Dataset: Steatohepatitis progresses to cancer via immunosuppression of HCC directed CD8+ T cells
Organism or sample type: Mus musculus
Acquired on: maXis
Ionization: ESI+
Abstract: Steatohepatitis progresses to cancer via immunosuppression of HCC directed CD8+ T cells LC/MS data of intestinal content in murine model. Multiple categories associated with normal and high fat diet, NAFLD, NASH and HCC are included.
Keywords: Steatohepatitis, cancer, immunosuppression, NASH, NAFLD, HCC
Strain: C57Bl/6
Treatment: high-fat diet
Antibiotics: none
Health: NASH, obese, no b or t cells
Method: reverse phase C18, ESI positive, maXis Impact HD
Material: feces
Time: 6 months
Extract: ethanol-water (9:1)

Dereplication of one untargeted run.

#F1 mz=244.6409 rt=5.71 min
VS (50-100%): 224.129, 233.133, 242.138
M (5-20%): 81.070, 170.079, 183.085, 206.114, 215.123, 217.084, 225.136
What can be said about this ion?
Unknown.

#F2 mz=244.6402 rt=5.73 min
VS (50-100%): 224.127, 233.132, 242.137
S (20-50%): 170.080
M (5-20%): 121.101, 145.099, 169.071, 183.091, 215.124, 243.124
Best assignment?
No confident match or formula.

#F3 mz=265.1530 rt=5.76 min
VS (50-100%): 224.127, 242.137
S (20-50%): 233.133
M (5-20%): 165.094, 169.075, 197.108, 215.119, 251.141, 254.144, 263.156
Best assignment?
Not annotated.

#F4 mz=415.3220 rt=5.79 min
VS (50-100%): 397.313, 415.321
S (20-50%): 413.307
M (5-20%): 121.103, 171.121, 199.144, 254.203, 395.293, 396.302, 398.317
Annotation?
Tentative composition C27H43O3+.
Fragment ions: 397.313 = C27H41O2+ (loss of H2O); 415.321 = precursor

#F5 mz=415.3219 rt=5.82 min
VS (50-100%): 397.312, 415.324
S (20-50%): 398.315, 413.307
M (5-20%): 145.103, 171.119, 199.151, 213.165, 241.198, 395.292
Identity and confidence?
Composition C27H43O3+; not identified further.
Fragment ions: 145.103 = C11H13+; 213.165 = C16H21+; 397.312 = C27H41O2+ (loss of H2O); 415.324 = precursor

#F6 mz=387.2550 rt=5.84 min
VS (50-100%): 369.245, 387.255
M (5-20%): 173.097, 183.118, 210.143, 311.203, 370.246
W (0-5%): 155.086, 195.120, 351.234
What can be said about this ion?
Composition C24H35O4+; not identified further. Possibly formed in the source.
Fragment ions: 155.086 = C12H11+; 173.097 = C12H13O+; 183.118 = C14H15+; 311.203 = C21H27O2+ (loss of C3H8O2); 351.234 = C24H31O2+ (loss of 2 H2O); 369.245 = C24H33O3+ (loss of H2O); 387.255 = precursor

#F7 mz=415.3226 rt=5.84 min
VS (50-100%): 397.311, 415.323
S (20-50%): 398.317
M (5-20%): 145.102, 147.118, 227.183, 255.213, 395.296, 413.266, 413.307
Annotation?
Composition C27H43O3+; not identified further.
Fragment ions: 145.102 = C11H13+; 147.118 = C11H15+; 255.213 = C19H27+; 397.311 = C27H41O2+ (loss of H2O); 415.323 = precursor

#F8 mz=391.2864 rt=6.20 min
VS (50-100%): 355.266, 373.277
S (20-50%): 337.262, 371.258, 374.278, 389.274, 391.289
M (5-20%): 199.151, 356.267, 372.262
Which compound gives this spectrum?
Composition C24H39O4+; not identified further.
Possible structures for C24H38O4 [M+H]+ (probability): 3a,7k-chenodeoxy-cholic-acid, CC(CCC(=O)O)C1CCC2C3C(=O)CC4CC(O)CCC4(C)C3CCC12C, p=19%; 3beta-Hydroxy-11-oxo-5beta-cholan-24-oic Acid, CC(CCC(=O)O)C1CCC2C3CCC4CC(O)CCC4(C)C3C(=O)CC12C, p=3%; not listed, p=78%
Fragment ions: 355.266 = C24H35O2+ (loss of 2 H2O); 373.277 = C24H37O3+ (loss of H2O)
